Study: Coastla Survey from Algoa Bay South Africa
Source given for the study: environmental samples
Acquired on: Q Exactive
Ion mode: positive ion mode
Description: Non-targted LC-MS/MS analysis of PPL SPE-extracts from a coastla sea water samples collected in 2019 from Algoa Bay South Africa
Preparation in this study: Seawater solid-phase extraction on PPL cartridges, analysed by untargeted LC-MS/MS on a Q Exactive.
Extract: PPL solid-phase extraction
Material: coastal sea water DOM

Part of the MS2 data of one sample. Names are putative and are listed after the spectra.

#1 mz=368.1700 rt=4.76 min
strong (>30%): 287.1278 [C17H19O4+ loss of CH7NO3] 305.1384 [C17H21O5+ loss of CH5NO2] 315.1224 [C18H19O5+ loss of 2 H2O + NH3] 333.1333 [C18H21O6+ loss of H2O + NH3] 351.1439 [C18H23O7+ loss of NH3] 368.1719 [C18H26NO7+ (precursor)]
medium (5-30%): 199.1113 [C14H15O+ loss of C4H11NO6] 227.1067 [C15H15O2+ loss of C3H11NO5] 241.1223 [C16H17O2+ loss of C2H9NO5] 243.1378 [C16H19O2+ loss of C2H7NO5] 245.1174 [C15H17O3+ loss of C3H9NO4] 259.1332 [C16H19O3+ loss of C2H7NO4] 269.1178 [C17H17O3+ loss of CH9NO4] 273.1126 [C16H17O4+ loss of C2H9NO3] 287.1640 291.1233 [C16H19O5+ loss of C2H7NO2] 304.1189 [C16H18NO5+ loss of C2H8O2] 315.1589 333.1698 336.1439 [C17H22NO6+ loss of CH4O] 350.1646 351.1811
#2 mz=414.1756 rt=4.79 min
strong (>30%): 333.1336 [C18H21O6+ loss of CH7NO3] 351.1440 [C18H23O7+ loss of CH5NO2] 361.1279 [C19H21O7+ loss of 2 H2O + NH3] 361.1653 379.1384 [C19H23O8+ loss of H2O + NH3] 379.1770 397.1472
medium (5-30%): 189.0910 [C12H13O2+] 217.1225 [C14H17O2+ loss of C5H11NO7] 227.1074 [C15H15O2+ loss of C4H13NO7] 229.1220 [C15H17O2+ loss of C4H11NO7] 245.1176 [C15H17O3+ loss of C4H11NO6] 273.1134 287.1284 [C17H19O4+ loss of C2H9NO5] 291.1233 [C16H19O5+ loss of C3H9NO4] 305.1387 [C17H21O5+ loss of C2H7NO4] 315.1228 [C18H19O5+ loss of CH9NO4] 315.1594 319.1180 [C17H19O6+ loss of C2H9NO3] 333.1704 337.1284 [C17H21O7+ loss of C2H7NO2] 343.1552
#3 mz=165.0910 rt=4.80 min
strong (>30%): 105.0703 [C8H9+ loss of C2H4O2] 121.0650 [C8H9O+ loss of C2H4O] 165.0909 [C10H13O2+ (precursor)]
medium (5-30%): 119.0858 [C9H11+ loss of CH2O2] 123.0806 147.0804 [C10H11O+ loss of H2O]
weak (<5%): 79.0548 91.0547 137.0962 [C9H13O+ loss of CO]
#4 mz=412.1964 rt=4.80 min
strong (>30%): 313.1436 [C19H21O4+ loss of CH9NO4] 331.1542 [C19H23O5+ loss of CH7NO3] 349.1278 [C18H21O7+ loss of C2H9NO] 349.1654 [C19H25O6+ loss of CH5NO2] 359.1491 [C20H23O6+ loss of 2 H2O + NH3] 377.1216 377.1603 [C20H25O7+ loss of H2O + NH3] 395.1317 395.1709 [C20H27O8+ loss of NH3]
medium (5-30%): 199.1119 [C14H15O+] 229.1221 [C15H17O2+ loss of C5H13NO6] 243.1015 257.1175 271.1331 [C17H19O3+ loss of C3H11NO5] 285.1484 [C18H21O3+ loss of C2H9NO5] 289.1433 [C17H21O4+ loss of C3H9NO4] 303.1225 [C17H19O5+ loss of C3H11NO3] 317.1385 [C18H21O5+ loss of C2H9NO3] 331.1174 [C18H19O6+ loss of C2H11NO2] 335.1494 [C18H23O6+ loss of C2H7NO2] 341.1381 [C20H21O5+ loss of H9NO3] 359.1112
#5 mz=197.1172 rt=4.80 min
strong (>30%): 107.0858 [C8H11+ loss of C3H6O3] 133.1012 135.1168 [C10H15+ loss of CH2O3] 161.0960 179.1065 [C11H15O2+ loss of H2O] 197.1172 [C11H17O3+ (precursor)]
medium (5-30%): 91.0547 [C7H7+ loss of C4H10O3] 93.0703 [C7H9+ loss of C4H8O3] 95.0496 [C6H7O+ loss of C5H10O2] 105.0702 [C8H9+ loss of C3H8O3] 109.0651 [C7H9O+ loss of C4H8O2] 109.1015 [C8H13+ loss of C3H4O3] 119.0858 [C9H11+ loss of C2H6O3] 121.0650 [C8H9O+ loss of C3H8O2] 123.0806 137.0598 [C8H9O2+ loss of C3H8O] 137.0961 [C9H13O+ loss of C2H4O2] 151.1117 [C10H15O+ loss of CH2O2]
weak (<5%): 81.0704 [C6H9+ loss of C5H8O3] 95.0860 [C7H11+ loss of C4H6O3] 113.0600 [C6H9O2+ loss of C5H8O] 151.0753 [C9H11O2+ loss of C2H6O]
#6 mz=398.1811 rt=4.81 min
strong (>30%): 317.1383 [C18H21O5+ loss of CH7NO3] 335.1491 [C18H23O6+ loss of CH5NO2] 345.1330 [C19H21O6+ loss of 2 H2O + NH3] 363.1436 [C19H23O7+ loss of H2O + NH3] 381.1540 [C19H25O8+ loss of NH3] 398.1781 [C19H28NO8+ (precursor)]
medium (5-30%): 215.1067 [C14H15O2+ loss of C5H13NO6] 229.1228 [C15H17O2+ loss of C4H11NO6] 243.1388 [C16H19O2+ loss of C3H9NO6] 250.9943 257.1168 [C16H17O3+ loss of C3H11NO5] 271.1329 [C17H19O3+ loss of C2H9NO5] 275.1278 [C16H19O4+ loss of C3H9NO4] 289.1433 [C17H21O4+ loss of C2H7NO4] 299.1280 [C18H19O4+ loss of CH9NO4] 299.1643 303.1227 [C17H19O5+ loss of C2H9NO3] 317.1746 321.1330 [C17H21O6+ loss of C2H7NO2] 327.1598 345.1702 363.1813
#7 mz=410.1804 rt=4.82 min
strong (>30%): 329.1385 [C19H21O5+ loss of CH7NO3] 347.1495 [C19H23O6+ loss of CH5NO2] 357.1330 [C20H21O6+ loss of 2 H2O + NH3] 375.1439 [C20H23O7+ loss of H2O + NH3] 393.1544 [C20H25O8+ loss of NH3] 410.1789 [C20H28NO8+ (precursor)]
medium (5-30%): 203.1062 [C13H15O2+] 227.1065 [C15H15O2+ loss of C5H13NO6] 241.1226 [C16H17O2+ loss of C4H11NO6] 269.1172 [C17H17O3+ loss of C3H11NO5] 283.1329 [C18H19O3+ loss of C2H9NO5] 287.1278 [C17H19O4+ loss of C3H9NO4] 301.1436 [C18H21O4+ loss of C2H7NO4] 311.1280 [C19H19O4+ loss of CH9NO4] 315.1229 [C18H19O5+ loss of C2H9NO3] 329.1752 333.1340 [C18H21O6+ loss of C2H7NO2] 347.1117 [C18H19O7+ loss of C2H9NO] 357.1707 375.1820 392.1747 393.1160
#8 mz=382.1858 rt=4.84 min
strong (>30%): 301.1440 [C18H21O4+ loss of CH7NO3] 319.1547 [C18H23O5+ loss of CH5NO2] 329.1390 [C19H21O5+ loss of 2 H2O + NH3] 347.1496 [C19H23O6+ loss of H2O + NH3] 365.1220 365.1606 [C19H25O7+ loss of NH3] 382.1906 [C19H28NO7+ (precursor)]
medium (5-30%): 173.0959 187.1119 [C13H15O+ loss of C6H13NO6] 241.1230 [C16H17O2+ loss of C3H11NO5] 255.1386 [C17H19O2+ loss of C2H9NO5] 259.1331 [C16H19O3+ loss of C3H9NO4] 273.1175 273.1472 283.1331 [C18H19O3+ loss of CH9NO4] 287.1286 [C17H19O4+ loss of C2H9NO3] 305.1391 [C17H21O5+ loss of C2H7NO2] 311.1282 [C19H19O4+ loss of H9NO3] 319.1175 [C17H19O6+ loss of C2H9NO] 329.1754 347.1121 364.1807
#9 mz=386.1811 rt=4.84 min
strong (>30%): 117.0549 [C5H9O3+] 305.1387 [C17H21O5+ loss of CH7NO3] 323.1494 [C17H23O6+ loss of CH5NO2] 333.1334 [C18H21O6+ loss of 2 H2O + NH3] 351.1441 [C18H23O7+ loss of H2O + NH3] 369.1547 [C18H25O8+ loss of NH3]
medium (5-30%): 103.0758 [C5H11O2+] 177.0911 [C11H13O2+] 203.1066 [C13H15O2+ loss of C5H13NO6] 217.1219 [C14H17O2+ loss of C4H11NO6] 231.1373 [C15H19O2+ loss of C3H9NO6] 245.1174 [C15H17O3+ loss of C3H11NO5] 259.1333 [C16H19O3+ loss of C2H9NO5] 263.1284 [C15H19O4+ loss of C3H9NO4] 273.1128 [C16H17O4+ loss of C2H11NO4] 277.1437 [C16H21O4+ loss of C2H7NO4] 287.1282 [C17H19O4+ loss of CH9NO4] 291.1231 [C16H19O5+ loss of C2H9NO3] 309.1331 [C16H21O6+ loss of C2H7NO2] 315.1594 333.1701 351.1808
#10 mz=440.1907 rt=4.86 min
strong (>30%): 359.1485 [C20H23O6+ loss of CH7NO3] 377.1596 [C20H25O7+ loss of CH5NO2] 387.1432 [C21H23O7+ loss of 2 H2O + NH3] 405.1543 [C21H25O8+ loss of H2O + NH3] 423.1678 440.1935 [C21H30NO9+ (precursor)]
medium (5-30%): 135.0804 229.1216 [C15H17O2+] 271.1329 [C17H19O3+ loss of C4H11NO6] 299.1280 [C18H19O4+ loss of C3H11NO5] 313.1429 [C19H21O4+ loss of C2H9NO5] 317.1383 [C18H21O5+ loss of C3H9NO4] 327.1221 [C19H19O5+ loss of C2H11NO4] 331.1543 [C19H23O5+ loss of C2H7NO4] 341.1386 [C20H21O5+ loss of CH9NO4] 345.1335 [C19H21O6+ loss of C2H9NO3] 363.1439 [C19H23O7+ loss of C2H7NO2] 369.1299 377.1213 387.1820 405.1148 405.1927
#11 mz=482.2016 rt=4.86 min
strong (>30%): 383.1477 401.1609 419.1743 429.1499 447.1654 [C23H27O9+ loss of H2O + NH3] 465.1819
medium (5-30%): 95.0496 [C6H7O+] 107.0859 [C8H11+] 109.0653 [C7H9O+] 161.0964 163.0752 [C10H11O2+] 211.1118 [C15H15O+] 267.1381 [C18H19O2+] 295.1331 327.1279 [C12H23O10+ loss of C11H9N] 341.1378 [C20H21O5+ loss of C3H11NO5] 355.1542 [C21H23O5+ loss of C2H9NO5] 359.1486 [C20H23O6+ loss of C3H9NO4] 369.1334 [C21H21O6+ loss of C2H11NO4] 373.1649 [C21H25O6+ loss of C2H7NO4] 401.1203 465.1306
#12 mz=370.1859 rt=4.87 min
strong (>30%): 271.1330 [C17H19O3+ loss of CH9NO4] 289.1430 [C17H21O4+ loss of CH7NO3] 307.1540 [C17H23O5+ loss of CH5NO2] 317.1382 [C18H21O5+ loss of 2 H2O + NH3] 335.1118 335.1487 [C18H23O6+ loss of H2O + NH3] 353.1217 353.1596 [C18H25O7+ loss of NH3]
medium (5-30%): 111.0443 [C6H7O2+] 143.0704 [C7H11O3+] 187.1118 [C13H15O+ loss of C5H13NO6] 215.1070 229.1222 [C15H17O2+ loss of C3H11NO5] 243.1381 [C16H19O2+ loss of C2H9NO5] 247.1325 [C15H19O3+ loss of C3H9NO4] 257.1172 [C16H17O3+ loss of C2H11NO4] 261.1486 [C16H21O3+ loss of C2H7NO4] 275.1277 [C16H19O4+ loss of C2H9NO3] 289.1072 [C16H17O5+ loss of C2H11NO2] 293.1382 [C16H21O5+ loss of C2H7NO2] 299.1276 [C18H19O4+ loss of H9NO3] 307.1175 [C16H19O6+ loss of C2H9NO]

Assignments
1 (368.1700): Likely formula C18H22O7 ([M+NH4]+, ion C18H26NO7+).
2 (414.1756): Likely formula C19H24O9 ([M+NH4]+, ion C19H28NO9+). Estimated probability 0.94.
3 (165.0910): The ion is C10H13O2+. Estimated probability 1.00.
4 (412.1964): Likely formula C20H26O8 ([M+NH4]+, ion C20H30NO8+).
5 (197.1172): Level 2: Loliolide | C11H16O3 | [M+H]+ | CC1(C)CC(O)CC2(C)OC(=O)C=C12
6 (398.1811): Likely formula C19H24O8 ([M+NH4]+, ion C19H28NO8+). Estimated probability 0.98.
7 (410.1804): Likely formula C20H24O8 ([M+NH4]+, ion C20H28NO8+). Estimated probability 0.96.
8 (382.1858): Likely formula C19H24O7 ([M+NH4]+, ion C19H28NO7+). Estimated probability 0.96.
9 (386.1811): Likely formula C18H24O8 ([M+NH4]+, ion C18H28NO8+). Estimated probability 0.95.
10 (440.1907): Likely formula C21H26O9 ([M+NH4]+, ion C21H30NO9+).
11 (482.2016): Likely formula C23H28O10 ([M+NH4]+, ion C23H32NO10+).
12 (370.1859): Likely formula C18H24O7 ([M+NH4]+, ion C18H28NO7+). Estimated probability 0.97.
